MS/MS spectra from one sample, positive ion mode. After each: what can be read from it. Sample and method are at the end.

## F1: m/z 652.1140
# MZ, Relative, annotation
69.0343, 0.06, C4H5O+
85.0291, 0.05, C4H5O2+
127.0392, 0.07, C6H7O3+
187.0391, 0.03, 
215.0338, 0.03, 
231.0288, 0.16, C12H7O5+
259.0238, 0.29, C13H7O6+
277.0343, 1.00, C13H9O7+
303.0134, 0.17, 
321.0241, 0.05, C14H9O9+
363.0345, 0.04, 
465.0664, 0.08, C20H17O13+ (loss of C7H9NO5)
Assignment: C27H26NO18+; most likely C27H22O18 as [M+NH4]+. No structure assigned. (p = 0.99). CE 27.5.

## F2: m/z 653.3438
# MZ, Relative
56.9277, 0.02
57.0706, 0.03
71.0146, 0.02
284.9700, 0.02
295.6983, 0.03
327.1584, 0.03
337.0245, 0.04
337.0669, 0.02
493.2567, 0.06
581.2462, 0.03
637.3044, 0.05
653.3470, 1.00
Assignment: Unassigned. CE 27.5.

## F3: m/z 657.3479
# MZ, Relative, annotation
55.0551, 0.07, C4H7+
67.0551, 0.08, C5H7+
69.0707, 0.41, C5H9+
81.0343, 0.07, C5H5O+
81.0705, 0.19, C6H9+
93.0704, 0.07, C7H9+
95.0860, 0.11, C7H11+
105.0701, 0.07, C8H9+
107.0860, 0.08, C8H11+
109.0286, 0.06, C6H5O2+
109.1015, 0.11, C8H13+
111.1173, 0.11, C8H15+
123.1168, 0.09, C9H15+
127.0392, 0.09, C6H7O3+
139.1119, 0.10, C9H15O+
143.0344, 0.06, C6H7O4+
153.0182, 1.00, C7H5O4+
165.0907, 0.11, C10H13O2+
171.0287, 0.09, C7H7O5+
295.2631, 0.12, C19H35O2+
307.2632, 0.18, C20H35O2+
315.0716, 0.09, C13H15O9+
Assignment: Ion formula C33H53O13+; adduct and structure open. (p = 0.98). CE 27.5.

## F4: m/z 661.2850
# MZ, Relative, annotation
79.0549, 0.06, C6H7+
81.0708, 0.04, 
91.0548, 0.05, C7H7+
93.0704, 0.05, C7H9+
103.0546, 0.09, C8H7+
117.0703, 0.04, 
121.0656, 0.03, 
131.0494, 0.13, C9H7O+
137.0597, 0.28, C8H9O2+
139.0754, 0.05, C8H11O2+
151.0754, 0.12, C9H11O2+
161.0592, 0.05, C10H9O2+
163.0755, 0.33, C10H11O2+
175.0755, 0.04, 
177.0910, 1.00, C11H13O2+
195.1018, 0.04, 
221.1170, 0.11, C13H17O3+
342.1456, 0.04, 
343.1500, 0.08, 
Assignment: Ion formula C34H45O13+; adduct and structure open. (p = 0.94). CE 27.5.

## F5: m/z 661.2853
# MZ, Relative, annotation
69.0343, 0.06, C4H5O+
70.0797, 0.04, 
79.0549, 0.11, C6H7+
85.0289, 0.06, C4H5O2+
91.0549, 0.09, C7H7+
93.0704, 0.09, C7H9+
95.0497, 0.07, C6H7O+
97.0286, 0.05, C5H5O2+
103.0546, 0.60, C8H7+
107.0494, 0.13, C7H7O+
121.0653, 0.06, C8H9O+
122.0366, 0.05, 
131.0492, 1.00, C9H7O+
137.0597, 0.90, C8H9O2+
139.0753, 0.07, C8H11O2+
151.0752, 0.07, C9H11O2+
161.0597, 0.05, C10H9O2+
163.0754, 0.86, C10H11O2+
175.0750, 0.08, C11H11O2+
177.0908, 0.12, C11H13O2+
181.0856, 0.08, C10H13O3+
221.1168, 0.06, C13H17O3+
Assignment: Ion formula C34H45O13+; adduct and structure open. (p = 0.94). CE 27.5.

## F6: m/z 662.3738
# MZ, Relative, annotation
57.0343, 0.16, C3H5O+
67.0550, 0.40, C5H7+
79.0549, 0.38, C6H7+
81.0341, 0.47, C5H5O+
81.0705, 0.30, C6H9+
83.0499, 0.17, C5H7O+
83.0861, 0.18, C6H11+
85.0290, 0.16, C4H5O2+
91.0548, 0.30, C7H7+
93.0704, 0.39, C7H9+
95.0496, 0.25, C6H7O+
105.0703, 0.19, C8H9+
107.0859, 0.24, C8H11+
119.0856, 0.15, C9H11+
135.1169, 0.31, C10H15+
193.1223, 0.32, C12H17O2+
211.1329, 0.56, C12H19O3+
255.1589, 0.76, C14H23O4+
267.1593, 0.27, C15H23O4+
285.1693, 0.30, C15H25O5+
447.2742, 0.69, 
465.2848, 1.00, C26H41O7+ (loss of C6H15NO6)
Assignment: C32H56NO13+; most likely C32H52O13 as [M+NH4]+. No structure assigned. (p = 0.93). CE 27.5.

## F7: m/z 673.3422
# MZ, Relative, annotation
55.0551, 0.31, C4H7+
57.0344, 0.32, C3H5O+
67.0550, 0.84, C5H7+
69.0343, 0.33, C4H5O+
73.0292, 0.27, C3H5O2+
79.0549, 0.43, C6H7+
81.0342, 0.86, C5H5O+
81.0706, 0.43, C6H9+
83.0498, 0.32, C5H7O+
83.0862, 0.32, C6H11+
85.0291, 0.46, C4H5O2+
91.0548, 0.42, C7H7+
93.0703, 0.30, C7H9+
95.0497, 0.35, C6H7O+
105.0702, 0.28, C8H9+
109.1015, 0.57, C8H13+
119.0859, 0.27, C9H11+
193.1225, 0.41, C12H17O2+
211.1329, 0.57, C12H19O3+
229.1436, 0.49, C12H21O4+
285.1698, 0.30, C15H25O5+
439.2694, 1.00, C24H39O7+
Assignment: Ion formula C33H53O14+; adduct and structure open. (p = 0.96). CE 27.5.

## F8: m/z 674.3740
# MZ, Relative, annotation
55.0551, 0.11, C4H7+
57.0344, 0.10, C3H5O+
67.0550, 0.21, C5H7+
79.0549, 0.21, C6H7+
81.0342, 0.10, C5H5O+
81.0705, 0.32, C6H9+
83.0497, 0.08, C5H7O+
83.0862, 0.12, C6H11+
91.0548, 0.14, C7H7+
93.0704, 0.26, C7H9+
95.0498, 0.07, C6H7O+
95.0862, 0.10, C7H11+
105.0703, 0.08, C8H9+
107.0859, 0.17, C8H11+
117.0706, 0.07, C9H9+
135.1171, 0.10, C10H15+
145.1011, 0.09, C11H13+
149.1327, 0.07, C11H17+
163.1118, 0.13, C11H15O+
269.1747, 0.33, C15H25O4+
283.1539, 0.60, C15H23O5+
477.2845, 1.00, C27H41O7+ (loss of C6H15NO6)
Assignment: C33H56NO13+; most likely C33H52O13 as [M+NH4]+. No structure assigned. (p = 0.96). CE 27.5.

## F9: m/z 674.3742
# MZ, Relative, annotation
55.0550, 0.13, C4H7+
57.0344, 0.07, C3H5O+
67.0550, 0.29, C5H7+
69.0707, 0.09, C5H9+
79.0549, 0.25, C6H7+
81.0705, 0.40, C6H9+
83.0498, 0.08, C5H7O+
83.0861, 0.10, C6H11+
91.0548, 0.17, C7H7+
93.0704, 0.32, C7H9+
95.0495, 0.08, C6H7O+
95.0860, 0.10, C7H11+
107.0860, 0.18, C8H11+
117.0703, 0.09, C9H9+
121.1014, 0.08, C9H13+
135.1169, 0.10, C10H15+
145.1014, 0.09, C11H13+
149.1326, 0.11, C11H17+
163.1118, 0.15, C11H15O+
269.1747, 0.39, C15H25O4+
283.1537, 0.47, C15H23O5+
477.2848, 1.00, C27H41O7+ (loss of C6H15NO6)
Assignment: C33H56NO13+; most likely C33H52O13 as [M+NH4]+. No structure assigned. (p = 0.96). CE 27.5.

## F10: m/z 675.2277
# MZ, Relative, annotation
67.0550, 0.14, C5H7+
79.0549, 0.10, C6H7+
81.0341, 0.12, C5H5O+
81.0705, 0.26, C6H9+
91.0548, 0.19, C7H7+
93.0705, 0.09, C7H9+
97.0652, 0.08, C6H9O+
105.0702, 0.20, C8H9+
107.0860, 0.09, C8H11+
109.0288, 0.09, C6H5O2+
119.0858, 0.16, C9H11+
121.1014, 0.11, C9H13+
123.1171, 0.12, C9H15+
127.0392, 0.11, C6H7O3+
147.1168, 0.47, C11H15+
157.1015, 0.13, C12H13+
165.1275, 0.17, C11H17O+
175.1120, 0.15, C12H15O+
193.1222, 0.16, C12H17O2+
229.1435, 1.00, C12H21O4+
303.0500, 0.68, C15H11O7+
355.1740, 0.08, 
Assignment: C33H39O15+; most likely C33H38O15 as [M+H]+. No structure assigned. (p = 0.99). CE 27.5.

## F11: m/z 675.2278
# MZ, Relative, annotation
67.0550, 0.14, C5H7+
79.0548, 0.10, C6H7+
81.0342, 0.11, C5H5O+
81.0705, 0.27, C6H9+
91.0548, 0.19, C7H7+
93.0705, 0.08, C7H9+
95.0496, 0.07, C6H7O+
97.0653, 0.09, C6H9O+
105.0703, 0.19, C8H9+
109.0286, 0.08, C6H5O2+
119.0858, 0.20, C9H11+
121.1014, 0.07, C9H13+
123.1170, 0.10, C9H15+
127.0391, 0.15, C6H7O3+
147.1168, 0.50, C11H15+
157.1012, 0.18, C12H13+
165.1275, 0.14, C11H17O+
175.1118, 0.24, C12H15O+
193.1224, 0.27, C12H17O2+
229.1434, 1.00, C12H21O4+
303.0499, 0.62, C15H11O7+
355.1753, 0.11, C18H27O7+
Assignment: Ion formula C33H39O15+; adduct and structure open. (p = 0.99). CE 27.5.

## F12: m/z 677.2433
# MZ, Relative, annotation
67.0550, 0.04, 
81.0704, 0.04, 
95.0861, 0.06, C7H11+
107.0859, 0.04, 
109.1015, 0.18, C8H13+
119.0857, 0.06, C9H11+
135.1168, 0.17, C10H15+
137.0959, 0.03, 
143.0339, 0.06, C6H7O4+
153.0182, 1.00, C7H5O4+
175.1482, 0.06, C13H19+
193.1588, 0.09, C13H21O+
211.1693, 0.13, C13H23O2+
305.0291, 0.14, C14H9O8+
Assignment: Ion formula C33H41O15+; adduct and structure open. (p = 0.98). CE 27.5.

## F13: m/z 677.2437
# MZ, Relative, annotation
79.0184, 0.04, 
81.0706, 0.03, 
95.0860, 0.04, C7H11+
97.0289, 0.08, C5H5O2+
109.0289, 0.04, C6H5O2+
109.1015, 0.10, C8H13+
119.0857, 0.04, 
125.0234, 0.04, C6H5O3+
127.0390, 0.08, C6H7O3+
135.1167, 0.09, C10H15+
143.0338, 0.07, C6H7O4+
153.0182, 1.00, C7H5O4+
171.0288, 0.15, C7H7O5+
175.1481, 0.03, 
193.1583, 0.04, C13H21O+
211.1689, 0.06, C13H23O2+
297.0602, 0.05, C13H13O8+
Assignment: Ion formula C33H41O15+; adduct and structure open. (p = 0.98). CE 27.5.

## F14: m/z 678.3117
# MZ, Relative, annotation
79.0549, 0.28, C6H7+
85.0290, 0.21, C4H5O2+
91.0548, 0.31, C7H7+
93.0704, 0.32, C7H9+
109.1015, 0.14, C8H13+
137.0597, 0.79, C8H9O2+
139.0754, 0.38, C8H11O2+
151.0754, 0.85, C9H11O2+
153.0182, 0.66, C7H5O4+
154.0217, 0.14, 
161.0598, 0.18, C10H9O2+
163.0752, 0.24, C10H11O2+
177.0913, 0.15, C11H13O2+
184.0733, 0.18, C9H12O4+•
189.0910, 0.29, C12H13O2+
195.0802, 0.16, C14H11O+
227.1068, 0.26, C15H15O2+
255.1016, 0.21, C16H15O3+
285.1114, 0.15, 
287.1279, 0.45, C17H19O4+
313.1435, 0.44, C19H21O4+
331.1539, 1.00, C19H23O5+
Assignment: C34H48NO13+; most likely C34H44O13 as [M+NH4]+. No structure assigned. (p = 0.95). CE 27.5.

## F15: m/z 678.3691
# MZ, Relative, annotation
67.0551, 0.25, C5H7+
79.0550, 0.18, C6H7+
81.0342, 0.30, C5H5O+
81.0705, 0.29, C6H9+
83.0499, 0.11, C5H7O+
85.0291, 0.12, C4H5O2+
91.0548, 0.31, C7H7+
93.0704, 0.16, C7H9+
95.0496, 0.13, C6H7O+
105.0703, 0.24, C8H9+
107.0860, 0.20, C8H11+
109.1016, 0.36, C8H13+
133.1013, 0.49, C10H13+
151.1119, 0.20, C10H15O+
184.0736, 0.13, C9H12O4+•
193.1225, 0.20, C12H17O2+
211.1329, 0.36, C12H19O3+
253.1435, 1.00, C14H21O4+
271.1538, 0.21, C14H23O5+
285.1698, 0.20, C15H25O5+
463.2685, 0.13, 
481.2799, 0.45, C26H41O8+ (loss of C6H15NO6)
Assignment: C32H56NO14+; most likely C32H52O14 as [M+NH4]+. No structure assigned. (p = 0.97). CE 27.5.

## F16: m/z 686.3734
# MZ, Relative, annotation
55.0551, 0.20, C4H7+
67.0550, 0.39, C5H7+
79.0549, 0.50, C6H7+
81.0342, 0.23, C5H5O+
81.0705, 0.39, C6H9+
83.0498, 0.15, C5H7O+
83.0862, 0.14, C6H11+
91.0548, 0.46, C7H7+
93.0704, 0.51, C7H9+
95.0495, 0.22, C6H7O+
95.0861, 0.21, C7H11+
105.0702, 0.29, C8H9+
107.0860, 0.20, C8H11+
119.0858, 0.21, C9H11+
129.0701, 0.14, C10H9+
145.1012, 0.18, C11H13+
147.1166, 0.24, C11H15+
171.1169, 0.16, C13H15+
207.1377, 0.18, C13H19O2+
281.1747, 0.41, C16H25O4+
283.1540, 0.39, C15H23O5+
489.2841, 1.00, C28H41O7+ (loss of C6H15NO6)
Assignment: C34H56NO13+; most likely C34H52O13 as [M+NH4]+. No structure assigned. (p = 0.90). CE 27.5.

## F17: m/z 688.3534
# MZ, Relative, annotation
55.0187, 0.06, C3H3O+
55.0551, 0.09, C4H7+
57.0344, 0.08, C3H5O+
67.0550, 0.09, C5H7+
79.0549, 0.13, C6H7+
81.0342, 0.07, C5H5O+
81.0706, 0.12, C6H9+
83.0134, 0.08, C4H3O2+
83.0498, 0.07, C5H7O+
83.0861, 0.08, C6H11+
91.0549, 0.11, C7H7+
93.0704, 0.19, C7H9+
105.0704, 0.07, C8H9+
107.0493, 0.06, C7H7O+
107.0859, 0.11, C8H11+
119.0858, 0.06, C9H11+
123.0806, 0.07, C8H11O+
135.1171, 0.09, C10H15+
145.1013, 0.12, C11H13+
163.1118, 0.18, C11H15O+
283.1539, 1.00, C15H23O5+
491.2637, 0.46, C27H39O8+ (loss of C6H15NO6)
Assignment: C33H54NO14+; most likely C33H50O14 as [M+NH4]+. No structure assigned. (p = 0.94). CE 27.5.

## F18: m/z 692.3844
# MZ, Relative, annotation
55.0551, 0.32, C4H7+
57.0343, 0.17, C3H5O+
67.0550, 1.00, C5H7+
69.0706, 0.15, C5H9+
79.0549, 0.41, C6H7+
81.0706, 0.71, C6H9+
83.0861, 0.22, C6H11+
85.0290, 0.17, C4H5O2+
91.0547, 0.26, C7H7+
93.0704, 0.39, C7H9+
95.0861, 0.23, C7H11+
107.0859, 0.31, C8H11+
109.1015, 0.43, C8H13+
125.0965, 0.16, C8H13O+
173.1163, 0.16, 
195.1379, 0.20, C12H19O2+
229.1435, 0.51, C12H21O4+
269.1747, 0.63, C15H25O4+
301.1643, 0.16, C15H25O6+
423.2742, 0.36, C24H39O6+
495.2952, 0.54, C27H43O8+ (loss of C6H15NO6)
513.3057, 0.19, C27H45O9+ (loss of C6H13NO5)
Assignment: C33H58NO14+; most likely C33H54O14 as [M+NH4]+. No structure assigned. (p = 0.95). CE 27.5.

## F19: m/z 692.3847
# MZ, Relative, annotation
55.0551, 0.36, C4H7+
57.0343, 0.21, C3H5O+
67.0551, 1.00, C5H7+
69.0707, 0.18, C5H9+
79.0549, 0.46, C6H7+
81.0342, 0.15, C5H5O+
81.0705, 0.81, C6H9+
83.0862, 0.25, C6H11+
85.0291, 0.18, C4H5O2+
91.0548, 0.34, C7H7+
93.0704, 0.43, C7H9+
95.0861, 0.23, C7H11+
107.0859, 0.26, C8H11+
109.1016, 0.54, C8H13+
125.0963, 0.19, C8H13O+
173.1172, 0.22, C9H17O3+
229.1433, 0.49, C12H21O4+
269.1747, 0.59, C15H25O4+
301.1653, 0.16, C15H25O6+
423.2737, 0.35, C24H39O6+
495.2952, 0.53, C27H43O8+ (loss of C6H15NO6)
513.3064, 0.24, C27H45O9+ (loss of C6H13NO5)
Assignment: C33H58NO14+; most likely C33H54O14 as [M+NH4]+. No structure assigned. (p = 0.95). CE 27.5.

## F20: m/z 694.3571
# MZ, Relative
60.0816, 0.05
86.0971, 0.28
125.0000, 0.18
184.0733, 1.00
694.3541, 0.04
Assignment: No confident match or formula. CE 27.5.

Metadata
Species named by the depositors: Triadica sebifera
Acquired on: Q Exactive
Project: Reference metabolome of Triadica sebifera, several tissues, redundant spectra removed
